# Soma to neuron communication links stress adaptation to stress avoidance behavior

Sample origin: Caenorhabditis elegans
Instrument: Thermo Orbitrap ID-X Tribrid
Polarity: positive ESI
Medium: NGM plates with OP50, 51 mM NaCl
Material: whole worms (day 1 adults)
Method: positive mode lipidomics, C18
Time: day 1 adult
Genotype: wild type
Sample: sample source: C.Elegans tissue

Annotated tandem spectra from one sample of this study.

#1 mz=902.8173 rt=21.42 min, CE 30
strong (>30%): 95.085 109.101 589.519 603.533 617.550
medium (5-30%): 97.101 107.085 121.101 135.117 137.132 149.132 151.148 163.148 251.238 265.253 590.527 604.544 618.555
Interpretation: Lipid: TG 54:3 (C57H104O6, [M+NH4]+).
Fragment ions: 95.085: C7H11+; 97.101: C7H13+; 107.085: C8H11+; 109.101: C8H13+; 121.101: C9H13+; 135.117: C10H15+; 137.132: C10H17+; 149.132: C11H17+; 151.148: C11H19+; 163.148: C12H19+; 251.238: C17H31O+; 589.519: C38H69O4+; 590.527: C38H70O4+•; 603.533: C39H71O4+; 617.550: C40H73O4+

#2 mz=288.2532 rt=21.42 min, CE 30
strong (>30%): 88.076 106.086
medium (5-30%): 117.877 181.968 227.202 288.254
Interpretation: Lauryl diethanolamide, CCCCCCCCCCCC(=O)N(CCO)CCO or a close isomer (C16H33NO3, [M+H]+). Class: Fatty Acyls. (p = 0.98).
Fragment ions: 88.076: C4H10NO+; 106.086: C4H12NO2+; 288.254: C16H34NO3+ (precursor)
Chance of each structure for C16H33NO3 [M+H]+: Lauryl diethanolamide, CCCCCCCCCCCC(=O)N(CCO)CCO, p=0.16; other, p=0.84

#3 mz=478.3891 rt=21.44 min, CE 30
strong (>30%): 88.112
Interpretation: The ion is C29H52NO4+. Class: Steroids and steroid derivatives. (p = 0.95).
Fragment ions: 88.112: C5H14N+

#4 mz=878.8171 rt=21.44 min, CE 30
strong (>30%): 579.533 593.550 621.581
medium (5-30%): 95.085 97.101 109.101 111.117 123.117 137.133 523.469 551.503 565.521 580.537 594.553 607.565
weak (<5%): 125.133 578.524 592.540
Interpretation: Likely formula C55H104O6 ([M+NH4]+, ion C55H108NO6+). Class: Glycerolipids. (p = 0.94).
Fragment ions: 95.085: C7H11+; 97.101: C7H13+; 109.101: C8H13+; 111.117: C8H15+; 123.117: C9H15+; 137.133: C10H17+; 551.503: C35H67O4+; 579.533: C37H71O4+; 593.550: C38H73O4+; 607.565: C39H75O4+; 621.581: C40H77O4+

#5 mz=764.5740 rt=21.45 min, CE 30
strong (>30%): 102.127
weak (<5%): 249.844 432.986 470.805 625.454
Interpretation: Unknown.

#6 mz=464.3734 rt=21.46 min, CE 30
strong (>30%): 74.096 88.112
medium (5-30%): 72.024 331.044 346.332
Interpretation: The ion is C28H50NO4+. (p = 0.95).
Fragment ions: 74.096: C4H12N+; 88.112: C5H14N+

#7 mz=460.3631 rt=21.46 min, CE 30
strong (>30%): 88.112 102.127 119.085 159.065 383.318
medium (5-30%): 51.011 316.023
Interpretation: The ion is C25H50NO6+. (p = 0.96).
Fragment ions: 119.085: C9H11+; 159.065: C7H11O4+

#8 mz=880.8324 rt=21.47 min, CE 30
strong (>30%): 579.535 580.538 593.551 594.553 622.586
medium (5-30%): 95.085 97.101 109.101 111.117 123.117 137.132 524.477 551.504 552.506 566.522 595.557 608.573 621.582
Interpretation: Level 3: TG 52:0 | C55H106O6 | [M+NH4]+.
Fragment ions: 95.085: C7H11+; 97.101: C7H13+; 109.101: C8H13+; 111.117: C8H15+; 123.117: C9H15+; 137.132: C10H17+; 579.535: C37H71O4+; 593.551: C38H73O4+; 621.582: C40H77O4+

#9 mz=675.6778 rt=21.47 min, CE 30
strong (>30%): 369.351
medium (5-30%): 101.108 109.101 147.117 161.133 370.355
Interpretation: Unknown.

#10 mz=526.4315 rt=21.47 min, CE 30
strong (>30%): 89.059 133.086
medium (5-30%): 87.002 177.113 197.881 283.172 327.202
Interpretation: Likely formula C27H56O8 ([M+NH4]+, ion C27H60NO8+). Class: Organooxygen compounds. (p = 0.98).
Chance of each structure for C27H56O8 [M+NH4]+: CCCCCCCCCCCCCOCCOCCOCCOCCOCCOCCOCCO, p=0.19; CCCCCCCCCCCC(C)OCCOCCOCCOCCOCCOCCOCCO (in silico), p=0.10; other, p=0.71

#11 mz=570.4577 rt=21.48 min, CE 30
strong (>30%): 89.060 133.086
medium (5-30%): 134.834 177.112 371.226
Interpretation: Likely formula C29H60O9 ([M+NH4]+, ion C29H64NO9+). Class: Organooxygen compounds. (p = 0.95).
Fragment ions: 89.060: C4H9O2+; 133.086: C6H13O3+; 177.112: C8H17O4+; 371.226: C16H35O9+
Chance of each structure for C29H60O9 [M+NH4]+: CCCCCCCCCCCC(C)OCCOCCOCCOCCOCCOCCOCCOCCO, p=0.26; CCCCCCCCCCCCCOCCOCCOCCOCCOCCOCCOCCOCCO, p=0.14; CCCCCCCCCCC(CC)OCCOCCOCCOCCOCCOCCOCCOCCO (in silico), p=0.04; CCCCCCC(CCCCCC)OCCOCCOCCOCCOCCOCCOCCOCCO (in silico), p=0.03; other, p=0.53

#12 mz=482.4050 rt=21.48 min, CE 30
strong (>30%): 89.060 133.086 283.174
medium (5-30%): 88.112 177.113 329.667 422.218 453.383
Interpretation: Likely formula C25H52O7 ([M+NH4]+, ion C25H56NO7+). Class: Organooxygen compounds. (p = 0.93).
Fragment ions: 283.174: C12H27O7+
Chance of each structure for C25H52O7 [M+NH4]+: CCCCCCCCCCCCCOCCOCCOCCOCCOCCOCCO, p=0.28; CCCCCCCCCCCC(C)OCCOCCOCCOCCOCCOCCO (in silico), p=0.06; other, p=0.66

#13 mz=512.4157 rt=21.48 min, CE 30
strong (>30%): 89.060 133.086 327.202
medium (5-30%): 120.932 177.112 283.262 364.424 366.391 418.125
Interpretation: Likely formula C26H54O8 ([M+NH4]+, ion C26H58NO8+). Class: Organooxygen compounds. (p = 0.94).
Fragment ions: 89.060: C4H9O2+; 133.086: C6H13O3+; 177.112: C8H17O4+
Chance of each structure for C26H54O8 [M+NH4]+: Dodecylheptaglycol, CCCCCCCCCCCCOCCOCCOCCOCCOCCOCCOCCO, p=0.30; CCCCCCCCCCC(C)OCCOCCOCCOCCOCCOCCOCCO (in silico), p=0.05; other, p=0.65

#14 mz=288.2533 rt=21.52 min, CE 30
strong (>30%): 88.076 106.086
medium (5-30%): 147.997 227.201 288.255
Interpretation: Lauryl diethanolamide, CCCCCCCCCCCC(=O)N(CCO)CCO or a close isomer (C16H33NO3, [M+H]+). Class: Fatty Acyls. (p = 0.99).
Fragment ions: 88.076: C4H10NO+; 106.086: C4H12NO2+; 288.255: C16H34NO3+ (precursor)
Chance of each structure for C16H33NO3 [M+H]+: Lauryl diethanolamide, CCCCCCCCCCCC(=O)N(CCO)CCO, p=0.16; other, p=0.84

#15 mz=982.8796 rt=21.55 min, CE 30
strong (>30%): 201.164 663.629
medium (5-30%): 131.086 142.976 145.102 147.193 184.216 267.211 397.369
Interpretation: The ion is C63H116NO6+. Class: Glycerolipids. (p = 0.93).
Fragment ions: 131.086: C10H11+; 201.164: C15H21+; 267.211: C20H27+; 397.369: C28H47N+•; 663.629: C43H83O4+

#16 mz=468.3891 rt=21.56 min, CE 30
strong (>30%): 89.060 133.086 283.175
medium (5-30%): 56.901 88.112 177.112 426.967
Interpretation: The ion is C24H54NO7+. Class: Organooxygen compounds. (p = 0.93).
Fragment ions: 283.175: C12H27O7+

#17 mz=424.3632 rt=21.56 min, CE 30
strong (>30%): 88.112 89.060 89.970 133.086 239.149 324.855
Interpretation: The ion is C22H50NO6+. Class: Organooxygen compounds. (p = 0.98).
Fragment ions: 239.149: C10H23O6+

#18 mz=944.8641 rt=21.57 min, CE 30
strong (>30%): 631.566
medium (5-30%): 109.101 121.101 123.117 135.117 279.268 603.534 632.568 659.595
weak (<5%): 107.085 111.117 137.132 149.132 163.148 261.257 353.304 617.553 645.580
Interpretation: Lipid: TG 57:3 (C60H110O6, [M+NH4]+).
Fragment ions: 109.101: C8H13+; 111.117: C8H15+; 121.101: C9H13+; 123.117: C9H15+; 135.117: C10H15+; 149.132: C11H17+; 279.268: C19H35O+; 603.534: C39H71O4+; 631.566: C41H75O4+; 659.595: C43H79O4+

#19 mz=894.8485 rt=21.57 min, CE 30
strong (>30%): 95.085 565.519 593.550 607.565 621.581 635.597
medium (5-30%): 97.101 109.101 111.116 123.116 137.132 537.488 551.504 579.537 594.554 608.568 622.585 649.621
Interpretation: [M+NH4]+ of TG 53:0, C56H108O6 (rule-based lipid annotation).
Fragment ions: 95.085: C7H11+; 97.101: C7H13+; 109.101: C8H13+; 111.116: C8H15+; 123.116: C9H15+; 137.132: C10H17+; 537.488: C34H65O4+; 551.504: C35H67O4+; 565.519: C36H69O4+; 593.550: C38H73O4+; 607.565: C39H75O4+; 621.581: C40H77O4+; 635.597: C41H79O4+

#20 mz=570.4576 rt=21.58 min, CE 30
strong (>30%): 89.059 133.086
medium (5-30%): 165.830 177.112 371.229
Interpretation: Likely formula C29H60O9 ([M+NH4]+, ion C29H64NO9+). Class: Organooxygen compounds. (p = 0.95).
Fragment ions: 89.059: C4H9O2+; 133.086: C6H13O3+; 177.112: C8H17O4+
Chance of each structure for C29H60O9 [M+NH4]+: CCCCCCCCCCCC(C)OCCOCCOCCOCCOCCOCCOCCOCCO, p=0.26; CCCCCCCCCCCCCOCCOCCOCCOCCOCCOCCOCCOCCO, p=0.14; CCCCCCCCCCC(CC)OCCOCCOCCOCCOCCOCCOCCOCCO (in silico), p=0.04; CCCCCCC(CCCCCC)OCCOCCOCCOCCOCCOCCOCCOCCO (in silico), p=0.03; other, p=0.53

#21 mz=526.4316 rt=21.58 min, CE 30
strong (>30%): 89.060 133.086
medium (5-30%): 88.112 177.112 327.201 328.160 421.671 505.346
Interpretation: Likely formula C27H56O8 ([M+NH4]+, ion C27H60NO8+). Class: Organooxygen compounds. (p = 0.97).
Fragment ions: 327.201: C14H31O8+
Chance of each structure for C27H56O8 [M+NH4]+: CCCCCCCCCCCCCOCCOCCOCCOCCOCCOCCOCCO, p=0.19; CCCCCCCCCCCC(C)OCCOCCOCCOCCOCCOCCOCCO (in silico), p=0.10; other, p=0.71

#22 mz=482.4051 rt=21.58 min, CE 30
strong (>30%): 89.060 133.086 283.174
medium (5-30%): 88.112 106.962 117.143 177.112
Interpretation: Likely formula C25H52O7 ([M+NH4]+, ion C25H56NO7+). Class: Organooxygen compounds. (p = 0.93).
Fragment ions: 283.174: C12H27O7+
Chance of each structure for C25H52O7 [M+NH4]+: CCCCCCCCCCCCCOCCOCCOCCOCCOCCOCCO, p=0.28; CCCCCCCCCCCC(C)OCCOCCOCCOCCOCCOCCO (in silico), p=0.06; other, p=0.66

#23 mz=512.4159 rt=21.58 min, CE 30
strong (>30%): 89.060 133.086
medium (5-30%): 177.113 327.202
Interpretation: Likely formula C26H54O8 ([M+NH4]+, ion C26H58NO8+). (p = 0.96).
Fragment ions: 89.060: C4H9O2+; 133.086: C6H13O3+; 177.113: C8H17O4+
Chance of each structure for C26H54O8 [M+NH4]+: Dodecylheptaglycol, CCCCCCCCCCCCOCCOCCOCCOCCOCCOCCOCCO, p=0.30; CCCCCCCCCCC(C)OCCOCCOCCOCCOCCOCCOCCO (in silico), p=0.05; other, p=0.65

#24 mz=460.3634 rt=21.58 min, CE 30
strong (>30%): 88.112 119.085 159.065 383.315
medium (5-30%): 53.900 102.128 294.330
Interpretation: The ion is C25H50NO6+. (p = 0.96).
Fragment ions: 119.085: C9H11+; 159.065: C7H11O4+; 383.315: C23H43O4+ (loss of C2H7NO2)

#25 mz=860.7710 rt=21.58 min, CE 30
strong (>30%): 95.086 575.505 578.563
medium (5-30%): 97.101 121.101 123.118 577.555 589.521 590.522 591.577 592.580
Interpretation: Lipid: TG 51:3 (C54H98O6, [M+NH4]+). Only the total of carbons and double bonds is known.
Fragment ions: 95.086: C7H11+; 97.101: C7H13+; 121.101: C9H13+; 123.118: C9H15+; 577.555: C38H73O3+

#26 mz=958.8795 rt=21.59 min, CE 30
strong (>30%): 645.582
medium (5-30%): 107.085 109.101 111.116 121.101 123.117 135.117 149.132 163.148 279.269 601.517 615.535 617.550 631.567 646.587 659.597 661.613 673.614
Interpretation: [M+NH4]+ of TG 58:3, C61H112O6 (rule-based lipid annotation).
Fragment ions: 107.085: C8H11+; 109.101: C8H13+; 111.116: C8H15+; 121.101: C9H13+; 123.117: C9H15+; 135.117: C10H15+; 149.132: C11H17+; 163.148: C12H19+; 601.517: C39H69O4+; 615.535: C40H71O4+; 617.550: C40H73O4+; 631.567: C41H75O4+; 645.582: C42H77O4+; 659.597: C43H79O4+; 661.613: C43H81O4+; 673.614: C44H81O4+

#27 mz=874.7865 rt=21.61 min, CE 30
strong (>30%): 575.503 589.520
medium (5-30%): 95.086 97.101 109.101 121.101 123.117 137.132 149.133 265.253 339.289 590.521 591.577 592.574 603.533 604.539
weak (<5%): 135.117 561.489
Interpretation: Ion formula probably C55H104NO6+.
Fragment ions: 95.086: C7H11+; 97.101: C7H13+; 109.101: C8H13+; 121.101: C9H13+; 123.117: C9H15+; 135.117: C10H15+; 137.132: C10H17+; 149.133: C11H17+; 265.253: C18H33O+; 339.289: C21H39O3+; 575.503: C37H67O4+; 589.520: C38H69O4+; 603.533: C39H71O4+

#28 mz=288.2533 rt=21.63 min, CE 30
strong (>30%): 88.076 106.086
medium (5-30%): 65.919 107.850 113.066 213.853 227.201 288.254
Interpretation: Lauryl diethanolamide, CCCCCCCCCCCC(=O)N(CCO)CCO or a close isomer (C16H33NO3, [M+H]+). Class: Fatty Acyls. (p = 0.98).
Fragment ions: 88.076: C4H10NO+; 106.086: C4H12NO2+; 288.254: C16H34NO3+ (precursor)
Chance of each structure for C16H33NO3 [M+H]+: Lauryl diethanolamide, CCCCCCCCCCCC(=O)N(CCO)CCO, p=0.16; other, p=0.84

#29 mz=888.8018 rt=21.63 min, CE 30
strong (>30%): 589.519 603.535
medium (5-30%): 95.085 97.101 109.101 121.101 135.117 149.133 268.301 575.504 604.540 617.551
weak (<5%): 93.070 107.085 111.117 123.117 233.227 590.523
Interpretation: [M+NH4]+ of C56H102O6. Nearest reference: TG 53:3; the fit is partial.
Fragment ions: 93.070: C7H9+; 95.085: C7H11+; 97.101: C7H13+; 107.085: C8H11+; 109.101: C8H13+; 111.117: C8H15+; 121.101: C9H13+; 123.117: C9H15+; 135.117: C10H15+; 149.133: C11H17+; 233.227: C17H29+; 589.519: C38H69O4+; 603.535: C39H71O4+; 617.551: C40H73O4+
